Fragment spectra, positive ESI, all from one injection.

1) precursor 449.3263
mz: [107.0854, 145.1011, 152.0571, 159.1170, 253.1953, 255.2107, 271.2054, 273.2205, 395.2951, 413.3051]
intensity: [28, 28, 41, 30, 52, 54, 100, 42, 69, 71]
label: ["C8H11+", "C11H13+", null, "C12H15+", null, "C19H27+ (C8H18O5 lost)", "C19H27O+ (C8H18O4 lost)", "C19H29O+ (C8H16O4 lost)", "C27H39O2+ (3 H2O lost)", "C27H41O3+ (2 H2O lost)"]
Call: Composition C27H45O5+; not identified further. (p = 1.00). Observed at 240 s.
Candidates, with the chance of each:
CC(CCC(O)C(C)C1C(O)CC2C3C(O)CC4CC(O)CCC4(C)C3CCC21C)C(=O)O as [M+H-H2O]+: 17%
CC(CCC(O)C(C)C1CCC2C3C(O)CC4CC(O)CCC4(C)C3CC(O)C12C)C(=O)O as [M+H-H2O]+: 9%
CC1CCC(C(C)C2CCC3C4C(O)CC5CC(O)CCC5(C)C4CC(O)C23C)OC1=O as [M+H]+: 3%
CC(CCC(O)C(C)C(=O)O)C1C(O)CC2C3C(O)CC4CC(O)CCC4(C)C3CCC21C as [M+H-H2O]+: 3%
something else: 68%

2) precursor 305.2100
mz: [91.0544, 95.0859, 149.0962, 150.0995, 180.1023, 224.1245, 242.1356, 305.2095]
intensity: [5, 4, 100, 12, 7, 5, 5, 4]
label: ["C7H7+", null, "C10H13O+ (C9H16O2 lost)", null, null, null, null, "precursor"]
Call: Likely formula C19H28O3 ([M+H]+, ion C19H29O3+). (p = 0.95). Observed at 252 s.
Candidates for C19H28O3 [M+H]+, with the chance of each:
Cc1cc(C)c2c(c1C)OC(C)(CCCC(C)C(=O)O)CC2 (in silico): 15%
something else: 85%

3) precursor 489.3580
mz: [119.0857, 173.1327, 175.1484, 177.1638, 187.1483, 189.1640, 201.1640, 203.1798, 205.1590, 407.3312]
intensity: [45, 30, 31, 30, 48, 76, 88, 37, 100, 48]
label: ["C9H11+", "C13H17+", "C13H19+", "C13H21+", "C14H19+", "C14H21+", "C15H21+", null, "C14H21O+", "C29H43O+ (CH6O4 lost)"]
Call: [M+H]+ of C30H48O5. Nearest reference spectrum euscaphic acid, CC1CCC2(C(=O)O)CCC3(C)C(=CCC4C5(C)CC(O)C(O)C(C)(C)C5CCC43C)C2C1(C)O; the fit is partial, so an isomer is as likely. Alternative with the same formula: arjunic acid (CC1(C)CCC2(C(=O)O)CCC3(C)C(=CCC4C5(C)CC(O)C(O)C(C)(C)C5CCC43C)C2C1O). Observed at 252 s.

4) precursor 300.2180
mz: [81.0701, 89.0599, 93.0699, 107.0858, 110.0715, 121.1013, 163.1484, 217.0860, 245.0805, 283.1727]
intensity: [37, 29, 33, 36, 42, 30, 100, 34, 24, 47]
label: ["C6H9+", null, "C7H9+", "C8H11+ (C8H19NO4 lost)", null, "C9H13+ (C7H17NO4 lost)", "C12H19+ (C4H11NO4 lost)", null, null, null]
Call: Likely formula C16H26O4 ([M+NH4]+, ion C16H30NO4+). (p = 0.94). Observed at 253 s.

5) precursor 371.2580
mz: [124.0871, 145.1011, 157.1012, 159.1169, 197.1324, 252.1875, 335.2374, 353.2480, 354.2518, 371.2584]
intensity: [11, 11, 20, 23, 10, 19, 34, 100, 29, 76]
label: [null, "C11H13+", "C12H13+", "C12H15+", "C15H17+ (C9H18O3 lost)", "C19H24+•", "C24H31O+ (2 H2O lost)", "C24H33O2+ (H2O lost)", null, "precursor"]
Call: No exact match. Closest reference: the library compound, CC(C=CC(=O)O)C1CCC2C3C(O)CC4CC(O)CCC4(C)C3CCC12C ([M+H-H2O]+ 373.2737), shifted by -2.0157 (-H2). Ion formula C24H35O3+. Treat the relationship as a lead only. Observed at 253 s.

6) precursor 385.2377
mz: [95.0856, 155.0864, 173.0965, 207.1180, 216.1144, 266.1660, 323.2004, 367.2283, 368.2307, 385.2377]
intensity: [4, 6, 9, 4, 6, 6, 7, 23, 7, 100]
label: ["C7H11+", "C12H11+", "C12H13O+", "C16H15+ (C8H18O4 lost)", "C14H16O2+•", "C19H22O+•", "C22H27O2+ (C2H6O2 lost)", "C24H31O3+ (H2O lost)", null, "precursor"]
Call: Composition C24H33O4+; not identified further. (p = 0.92). Observed at 254 s.

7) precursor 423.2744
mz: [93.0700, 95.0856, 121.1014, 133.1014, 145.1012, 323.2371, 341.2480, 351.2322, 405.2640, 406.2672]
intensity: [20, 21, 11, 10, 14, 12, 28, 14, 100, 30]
label: ["C7H9+", "C7H11+", "C9H13+", "C10H13+", "C11H13+", "C23H31O+ (CH8O5 lost)", "C23H33O2+ (CH6O4 lost)", "C24H31O2+ (H8O4 lost)", "C24H37O5+ (H2O lost)", null]
Call: Likely formula C24H38O6 ([M+H]+, ion C24H39O6+). (p = 0.95). Observed at 254 s.

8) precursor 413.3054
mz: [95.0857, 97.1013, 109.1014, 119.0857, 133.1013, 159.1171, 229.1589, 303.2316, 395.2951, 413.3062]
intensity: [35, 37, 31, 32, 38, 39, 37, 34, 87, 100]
label: ["C7H11+", "C7H13+", "C8H13+", "C9H11+", "C10H13+", "C12H15+", "C16H21O+ (C11H20O2 lost)", "C20H31O2+ (C7H10O lost)", "C27H39O2+ (H2O lost)", "precursor"]
Call: Composition C27H41O3+; not identified further. (p = 1.00). Observed at 256 s.

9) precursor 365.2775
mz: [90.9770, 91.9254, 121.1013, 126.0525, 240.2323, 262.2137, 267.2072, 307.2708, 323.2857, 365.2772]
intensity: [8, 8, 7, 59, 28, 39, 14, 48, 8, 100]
label: [null, null, "C9H13+", "C4H9NNaO2+", "C15H30NO+ (C4H8NNaO2 lost)", "C15H29NNaO+ (C4H9NO2 lost)", null, "C17H36N2NaO+ (C2H2O2 lost)", null, "precursor"]
Call: [M+Na]+ of C19H38N2O3: Lauramidopropyl betaine, CCCCCCCCCCCC(=O)NCCC[N+](C)(C)CC(=O)[O-], or an isomer much like it. (p = 0.91). Observed at 258 s.
Candidates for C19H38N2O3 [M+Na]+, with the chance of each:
Lauramidopropyl betaine, CCCCCCCCCCCC(=O)NCCC[N+](C)(C)CC(=O)[O-]: 91%
something else: 9%

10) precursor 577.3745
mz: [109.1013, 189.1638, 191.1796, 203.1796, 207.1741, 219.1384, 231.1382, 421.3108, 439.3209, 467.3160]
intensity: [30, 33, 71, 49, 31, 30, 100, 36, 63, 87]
label: ["C8H13+", "C14H21+", "C14H23+", "C15H23+", "C14H23O+", "C14H19O2+", "C15H19O2+", null, "C29H43O3+ (C4H10O5 lost)", "C30H43O4+ (C3H10O4 lost)"]
Call: Likely formula C33H52O8 ([M+H]+, ion C33H53O8+). (p = 0.94). Observed at 259 s.

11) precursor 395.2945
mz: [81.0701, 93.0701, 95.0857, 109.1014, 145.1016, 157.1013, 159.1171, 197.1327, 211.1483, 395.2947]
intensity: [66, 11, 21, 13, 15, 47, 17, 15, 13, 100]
label: ["C6H9+", "C7H9+", "C7H11+", "C8H13+", "C11H13+", "C12H13+", "C12H15+", "C15H17+ (C12H22O2 lost)", "C16H19+ (C11H20O2 lost)", "precursor"]
Call: Composition C27H39O2+; not identified further. (p = 1.00). Observed at 259 s.

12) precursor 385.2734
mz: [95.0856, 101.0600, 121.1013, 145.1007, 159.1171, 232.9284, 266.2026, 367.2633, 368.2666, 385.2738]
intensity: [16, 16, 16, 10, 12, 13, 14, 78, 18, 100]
label: ["C7H11+", "C5H9O2+", "C9H13+", "C11H13+", "C12H15+", null, "C20H26+•", "C25H35O2+ (H2O lost)", null, "precursor"]
Call: Composition C25H37O3+; not identified further. (p = 1.00). Observed at 264 s.

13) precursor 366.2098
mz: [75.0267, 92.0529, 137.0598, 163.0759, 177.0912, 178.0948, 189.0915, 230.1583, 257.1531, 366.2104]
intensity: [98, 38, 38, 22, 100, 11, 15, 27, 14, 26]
label: ["C3H7S+", "C3H10NS+", "C8H9O2+", "C10H11O2+", "C11H13O2+ (C9H19NOS lost)", null, "C12H13O2+ (C8H19NOS lost)", "C12H24NOS+ (C8H8O2 lost)", "C17H21O2+ (C3H11NOS lost)", "precursor"]
Call: Likely formula C20H31NO3S ([M+H]+, ion C20H32NO3S+). (p = 0.98). Observed at 267 s.
Candidates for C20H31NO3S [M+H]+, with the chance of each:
CSCCNC(=O)C(C)CCCC1(C)CCc2cc(O)cc(C)c2O1 (in silico): 16%
something else: 84%

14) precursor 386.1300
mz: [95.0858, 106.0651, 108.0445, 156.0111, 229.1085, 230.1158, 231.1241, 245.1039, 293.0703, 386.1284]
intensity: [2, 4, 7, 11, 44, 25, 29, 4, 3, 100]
label: [null, "C7H8N+", "C6H6NO+", "C6H6NO2S+", "C12H13N4O+ (C6H7NO2S lost)", "C12H14N4O+•", "C12H15N4O+ (C6H5NO2S lost)", null, "C12H13N4O3S+ (C6H7N lost)", "precursor"]
Call: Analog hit: Sulfapyrazole | Cc1cc(NS(=O)(=O)c2ccc(N)cc2)n(-c2ccccc2)n1 | [M+H]+ | delta +57.0215 | +C2H3NO. Likely C18H19N5O3S, observed as [M+H]+. Treat the relationship as a lead only. Observed at 272 s.

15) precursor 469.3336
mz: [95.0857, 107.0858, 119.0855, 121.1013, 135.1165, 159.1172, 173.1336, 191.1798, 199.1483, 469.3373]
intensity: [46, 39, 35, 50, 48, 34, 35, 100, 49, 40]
label: ["C7H11+", "C8H11+", "C9H11+", "C9H13+", "C10H15+", "C12H15+", "C13H17+", "C14H23+", "C15H19+", null]
Call: Composition C30H45O4+; not identified further. (p = 0.99). Observed at 273 s.

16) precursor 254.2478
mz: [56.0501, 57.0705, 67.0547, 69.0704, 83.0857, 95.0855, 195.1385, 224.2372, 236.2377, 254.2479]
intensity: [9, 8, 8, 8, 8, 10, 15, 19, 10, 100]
label: ["C3H6N+ (C13H26O lost)", "C4H9+ (C12H23NO lost)", "C5H7+ (C11H25NO lost)", "C5H9+ (C11H23NO lost)", "C6H11+ (C10H21NO lost)", "C7H11+ (C9H21NO lost)", null, "C15H30N+ (CH2O lost)", "C16H30N+ (H2O lost)", "precursor"]
Call: Composition C16H32NO+; not identified further. May be an in-source fragment. (p = 1.00). Observed at 275 s.

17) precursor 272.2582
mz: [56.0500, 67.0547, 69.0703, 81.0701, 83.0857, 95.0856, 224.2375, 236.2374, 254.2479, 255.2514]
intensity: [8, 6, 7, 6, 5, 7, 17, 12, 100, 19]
label: ["C3H6N+", "C5H7+", "C5H9+", "C6H9+ (C10H25NO2 lost)", "C6H11+ (C10H23NO2 lost)", "C7H11+ (C9H23NO2 lost)", "C15H30N+ (CH4O2 lost)", "C16H30N+ (2 H2O lost)", "C16H32NO+ (H2O lost)", null]
Call: Level 3: related to SPB 17:1;O2, with -CH2 (-14.0157 Da). Formula C16H33NO2, [M+H]+. Most simply one CH2 fewer (demethylated form or lower homolog), position undetermined. Treat the relationship as a lead only. Observed at 275 s.

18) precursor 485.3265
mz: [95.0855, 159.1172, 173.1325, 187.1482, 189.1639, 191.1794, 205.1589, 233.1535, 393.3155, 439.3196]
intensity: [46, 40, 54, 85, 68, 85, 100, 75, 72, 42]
label: ["C7H11+", "C12H15+", "C13H17+", "C14H19+", "C14H21+", "C14H23+", "C14H21O+", null, null, "C29H43O3+ (CH2O2 lost)"]
Call: Level 3: related to the [M+H-H2O]+ ion of arjunic acid, CC1(C)CCC2(C(=O)O)CCC3(C)C(=CCC4C5(C)CC(O)C(O)C(C)(C)C5CCC43C)C2C1O, with +O -H2 (+13.9793 Da). Ion formula C30H45O5+. Treat the relationship as a lead only. Observed at 276 s.

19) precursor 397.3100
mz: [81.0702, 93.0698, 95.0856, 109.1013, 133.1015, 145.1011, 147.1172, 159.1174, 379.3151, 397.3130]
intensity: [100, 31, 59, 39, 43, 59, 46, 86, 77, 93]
label: ["C6H9+", "C7H9+", "C7H11+", "C8H13+", "C10H13+", "C11H13+", "C11H15+", "C12H15+", null, "precursor"]
Call: Composition C27H41O2+; not identified further. Class: Steroids and steroid derivatives. (p = 1.00). Observed at 276 s.
Candidates, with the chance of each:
3beta,7alpha-Dihydroxy-5-cholestenoate, CC(CCCC(C)C1CCC2C3C(O)C=C4CC(O)CCC4(C)C3CCC12C)C(=O)O as [M+H-2H2O]+: 22%
CC(CCCC(C)C1CCC2C3C=CC4=CC(O)CCC4(C)C3CCC12C)C(=O)O as [M+H-H2O]+: 4%
3beta,4beta-dihydroxycholest-5-en-26-oate, CC(CCCC(C)C1CCC2C3CC=C4C(O)C(O)CCC4(C)C3CCC12C)C(=O)O as [M+H-2H2O]+: 4%
something else: 70%

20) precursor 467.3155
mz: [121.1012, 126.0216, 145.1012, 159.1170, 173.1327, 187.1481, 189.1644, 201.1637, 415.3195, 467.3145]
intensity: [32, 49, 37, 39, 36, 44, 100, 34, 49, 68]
label: ["C9H13+", null, "C11H13+", "C12H15+", "C13H17+", "C14H19+", "C14H21+", "C15H21+", null, "precursor"]
Call: Composition C30H43O4+; not identified further. This ion alone may not settle the call. (p = 0.94). Observed at 276 s.

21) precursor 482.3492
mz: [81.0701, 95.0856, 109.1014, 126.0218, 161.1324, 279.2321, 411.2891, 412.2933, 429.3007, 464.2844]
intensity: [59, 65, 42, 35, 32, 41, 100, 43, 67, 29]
label: ["C6H9+", "C7H11+", "C8H13+", null, "C12H17+", "C18H31O2+", "C27H39O3+ (H9NO3 lost)", null, "C27H41O4+ (2 H2O + NH3 lost)", null]
Call: Likely formula C27H44O6 ([M+NH4]+, ion C27H48NO6+). Class: Steroids and steroid derivatives. (p = 0.96). Observed at 278 s.
Candidates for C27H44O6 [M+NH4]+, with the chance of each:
CC(CC=CC(CO)C(=O)O)C1CCC2C3C(O)CC4CC(O)CCC4(C)C3CC(O)C12C: 14%
something else: 86%

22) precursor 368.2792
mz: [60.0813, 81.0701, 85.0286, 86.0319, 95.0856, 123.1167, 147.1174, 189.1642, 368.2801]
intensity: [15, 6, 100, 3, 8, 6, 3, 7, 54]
label: ["C3H10N+", "C6H9+", "C4H5O2+", null, "C7H11+", "C9H15+", null, "C14H21+ (C7H17NO4 lost)", "precursor"]
Call: Composition C21H38NO4+; not identified further. (p = 1.00). Observed at 278 s.

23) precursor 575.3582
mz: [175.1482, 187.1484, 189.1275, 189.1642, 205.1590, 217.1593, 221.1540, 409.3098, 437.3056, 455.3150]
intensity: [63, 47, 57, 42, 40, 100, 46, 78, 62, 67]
label: ["C13H19+", "C14H19+", "C13H17O+", "C14H21+", "C14H21O+", "C15H21O+", "C14H21O2+", "C28H41O2+ (C5H10O6 lost)", "C29H41O3+ (C4H10O5 lost)", "C29H43O4+ (C4H8O4 lost)"]
Call: Likely formula C33H50O8 ([M+H]+, ion C33H51O8+). (p = 0.92). Observed at 279 s.

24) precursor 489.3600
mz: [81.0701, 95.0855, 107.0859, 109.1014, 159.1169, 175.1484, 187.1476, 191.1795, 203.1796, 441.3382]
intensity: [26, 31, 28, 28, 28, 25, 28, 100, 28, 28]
label: ["C6H9+", "C7H11+", "C8H11+", "C8H13+", "C12H15+", "C13H19+", "C14H19+", "C14H23+", "C15H23+", "C29H45O3+ (CH4O2 lost)"]
Call: Likely formula C30H48O5 ([M+H]+, ion C30H49O5+). (p = 0.83). Observed at 279 s.

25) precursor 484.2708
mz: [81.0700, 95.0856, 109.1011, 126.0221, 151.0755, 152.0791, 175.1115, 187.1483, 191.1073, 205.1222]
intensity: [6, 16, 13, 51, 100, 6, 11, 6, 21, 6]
label: ["C6H9+", "C7H11+", "C8H13+", "C2H8NO3S+", "C9H11O2+", null, "C12H15O+", "C14H19+", "C12H15O2+", "C13H17O2+"]
Call: Likely formula C25H41NO6S ([M+H]+, ion C25H42NO6S+). (p = 0.94). Observed at 282 s.
Candidates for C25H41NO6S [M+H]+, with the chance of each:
Cc1c(O)cc2c(c1C)OC(C)(CCCC(C)CCCC(C)C(=O)NCCS(=O)(=O)O)CC2 (in silico): 20%
something else: 80%

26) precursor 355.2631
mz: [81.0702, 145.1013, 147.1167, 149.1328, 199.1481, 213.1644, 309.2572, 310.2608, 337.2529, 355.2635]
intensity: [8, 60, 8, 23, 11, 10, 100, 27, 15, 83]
label: ["C6H9+", "C11H13+", "C11H15+", "C11H17+", "C15H19+ (C9H16O2 lost)", "C16H21+ (C8H14O2 lost)", "C23H33+ (CH2O2 lost)", null, "C24H33O+ (H2O lost)", "precursor"]
Call: Composition C24H35O2+; not identified further. May be an in-source fragment. (p = 1.00). Observed at 284 s.

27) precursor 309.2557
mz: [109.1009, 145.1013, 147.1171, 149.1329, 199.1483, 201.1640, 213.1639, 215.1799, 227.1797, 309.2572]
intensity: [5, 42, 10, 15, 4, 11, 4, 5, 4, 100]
label: ["C8H13+", "C11H13+ (C10H21Na lost)", "C11H15+ (C10H19Na lost)", "C11H17+ (C10H17Na lost)", null, "C15H21+ (C6H13Na lost)", null, "C16H23+ (C5H11Na lost)", null, "precursor"]
Call: Composition C21H34Na+; not identified further. This ion alone may not settle the call. (p = 0.95). Observed at 286 s.

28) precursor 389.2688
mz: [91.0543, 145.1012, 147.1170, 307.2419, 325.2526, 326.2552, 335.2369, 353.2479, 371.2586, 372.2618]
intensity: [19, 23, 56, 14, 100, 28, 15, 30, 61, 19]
label: [null, "C11H13+", "C11H15+", null, "C23H33O+ (CH2O2 + H2O lost)", null, "C24H31O+ (3 H2O lost)", "C24H33O2+ (2 H2O lost)", "C24H35O3+ (H2O lost)", null]
Call: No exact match. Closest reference: a known compound, CC(C=CC(=O)O)C1CCC2C3CCC4CC(O)CCC4(C)C3CC(O)C12C ([M+H-H2O]+ 373.2737), shifted by +15.9949 (+O). That gives C24H37O4+. The scaffold is a hypothesis. Observed at 289 s.

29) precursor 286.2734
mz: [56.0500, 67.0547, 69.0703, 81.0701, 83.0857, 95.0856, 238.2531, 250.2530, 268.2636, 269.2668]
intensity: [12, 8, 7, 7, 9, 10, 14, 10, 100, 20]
label: ["C3H6N+", "C5H7+", "C5H9+", "C6H9+", "C6H11+", "C7H11+ (C10H25NO2 lost)", "C16H32N+ (CH4O2 lost)", "C17H32N+ (2 H2O lost)", "C17H34NO+ (H2O lost)", null]
Call: Likely formula C17H35NO2 ([M+H]+, ion C17H36NO2+). (p = 0.95). Observed at 290 s.

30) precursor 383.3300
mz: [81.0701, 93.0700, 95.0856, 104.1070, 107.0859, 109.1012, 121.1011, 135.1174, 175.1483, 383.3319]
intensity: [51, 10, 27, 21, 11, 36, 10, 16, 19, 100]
label: ["C6H9+", "C7H9+", "C7H11+", null, "C8H11+", "C8H13+", "C9H13+", "C10H15+", "C13H19+", "precursor"]
Call: Composition C27H43O+; not identified further. (p = 0.98). Observed at 291 s.
Candidates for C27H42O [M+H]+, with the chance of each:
CC(C=CC1CC1C)C1CCC2C3CCC4=CC(O)CCC4(C)C3CCC12C: 10%
C=C(CCC(=O)C(C)C)C1CCC2C3CC=C4CCCCC4(C)C3CCC12C: 5%
CC(C=CC=C(C)C1CCC2C3CCC4CCCCC4(C)C3CCC12C)=CO: 5%
CC(O)C1CCC2C3CC=C4CC(C5CC5)(C5CC5)CCC4(C)C3CCC12C: 3%
something else: 77%

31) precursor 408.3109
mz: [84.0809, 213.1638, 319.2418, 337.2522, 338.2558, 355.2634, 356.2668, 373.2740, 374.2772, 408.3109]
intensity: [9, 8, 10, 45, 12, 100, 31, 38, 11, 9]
label: [null, "C16H21+ (C8H21NO4 lost)", "C24H31+ (H11NO4 lost)", "C24H33O+ (H9NO3 lost)", null, "C24H35O2+ (2 H2O + NH3 lost)", null, "C24H37O3+ (H2O + NH3 lost)", null, "precursor"]
Call: Composition C24H42NO4+; not identified further. (p = 1.00). Observed at 299 s.

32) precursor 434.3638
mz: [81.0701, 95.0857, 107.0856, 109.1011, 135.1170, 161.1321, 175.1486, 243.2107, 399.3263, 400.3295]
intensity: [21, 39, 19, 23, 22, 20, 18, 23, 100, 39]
label: ["C6H9+", "C7H11+", "C8H11+", "C8H13+", "C10H15+", "C12H17+", "C13H19+", "C18H27+ (C9H21NO3 lost)", "C27H43O2+ (H2O + NH3 lost)", null]
Call: Composition C27H48NO3+; not identified further. (p = 1.00). Observed at 300 s.
Candidates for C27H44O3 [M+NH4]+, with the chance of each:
3-hydroxy-5-cholestenoic acid, CC(CCCC(C)C1CCC2C3CC=C4CC(O)CCC4(C)C3CCC12C)C(=O)O: 30%
something else: 70%

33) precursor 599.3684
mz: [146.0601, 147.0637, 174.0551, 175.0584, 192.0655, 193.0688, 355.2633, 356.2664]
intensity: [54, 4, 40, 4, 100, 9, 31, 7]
label: ["C9H8NO+", null, "C10H8NO2+", null, "C10H10NO3+", null, "C24H35O2+", null]
Call: Likely formula C34H47NO7 ([M+NH4]+, ion C34H51N2O7+). (p = 0.98). Observed at 301 s.
Candidates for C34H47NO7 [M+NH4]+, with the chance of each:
CC(CCC(=O)O)C1CCC2C3C(O)CC4CC(OC(=O)CC5C(=O)Nc6ccccc65)CCC4(C)C3CC(O)C12C (in silico): 15%
something else: 85%

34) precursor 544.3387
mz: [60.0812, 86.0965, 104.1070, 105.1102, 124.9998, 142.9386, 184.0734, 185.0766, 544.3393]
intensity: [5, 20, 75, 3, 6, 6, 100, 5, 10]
label: ["C3H10N+", "C5H12N+", "C5H14NO+", null, "C2H6O4P+", null, "C5H15NO4P+", null, "precursor"]
Call: Fragments are those of a lysophosphatidylcholine. Mass fits LPC 20:4, C28H50NO7P, as [M+H]+. Observed at 304 s.

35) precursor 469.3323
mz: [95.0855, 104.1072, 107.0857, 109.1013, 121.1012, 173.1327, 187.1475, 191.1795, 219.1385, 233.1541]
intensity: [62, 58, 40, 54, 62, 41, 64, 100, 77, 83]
label: ["C7H11+", null, "C8H11+", "C8H13+", "C9H13+", "C13H17+", "C14H19+", "C14H23+", "C14H19O2+", "C15H21O2+"]
Call: Composition C30H45O4+; not identified further. (p = 1.00). Observed at 306 s.

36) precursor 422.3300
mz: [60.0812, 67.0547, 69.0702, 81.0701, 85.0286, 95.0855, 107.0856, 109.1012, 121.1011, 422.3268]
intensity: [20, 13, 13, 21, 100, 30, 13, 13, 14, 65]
label: ["C3H10N+", "C5H7+", "C5H9+", "C6H9+", "C4H5O2+", "C7H11+", "C8H11+", "C8H13+", "C9H13+", "precursor"]
Call: Composition C25H44NO4+; not identified further. Class: Fatty Acyls. (p = 1.00). Observed at 306 s.

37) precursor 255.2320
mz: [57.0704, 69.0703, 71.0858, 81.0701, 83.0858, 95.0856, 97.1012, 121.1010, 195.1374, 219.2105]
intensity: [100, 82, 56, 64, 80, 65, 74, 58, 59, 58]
label: ["C4H9+ (C12H22O2 lost)", "C5H9+ (C11H22O2 lost)", "C5H11+ (C11H20O2 lost)", "C6H9+ (C10H22O2 lost)", "C6H11+ (C10H20O2 lost)", "C7H11+ (C9H20O2 lost)", "C7H13+ (C9H18O2 lost)", "C9H13+ (C7H18O2 lost)", null, "C16H27+ (2 H2O lost)"]
Call: Composition C16H31O2+; not identified further. Class: Fatty Acyls. (p = 1.00). Observed at 309 s.

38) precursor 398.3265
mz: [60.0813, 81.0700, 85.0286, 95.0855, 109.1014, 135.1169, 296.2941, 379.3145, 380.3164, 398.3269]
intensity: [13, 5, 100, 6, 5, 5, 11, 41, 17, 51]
label: ["C3H10N+", "C6H9+", "C4H5O2+", "C7H11+", "C8H13+", "C10H15+", "C19H38NO+ (C4H6O3 lost)", null, null, "precursor"]
Call: CAR 16:1, C23H43NO4, [M+H]+; acylcarnitine by its class-specific fragments. Observed at 309 s.

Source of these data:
Organism or sample type: Mus musculus
Acquired on: Q Exactive
Preparation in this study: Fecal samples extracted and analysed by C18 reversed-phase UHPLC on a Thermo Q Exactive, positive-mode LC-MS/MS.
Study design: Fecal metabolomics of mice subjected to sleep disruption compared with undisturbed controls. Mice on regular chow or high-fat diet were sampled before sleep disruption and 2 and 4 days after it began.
Run details: material: feces; latitude and longitude as deposited: 42.06 N, 87.67 W; time: day 4 of sleep disruption; treatment: control (no sleep disruption); medium: high-fat diet; method: C18 RP UHPLC, Q Exactive, positive mode; strain: C57BL/6N
Title: ONR MouseStudy
Keywords: Sleep Disruption
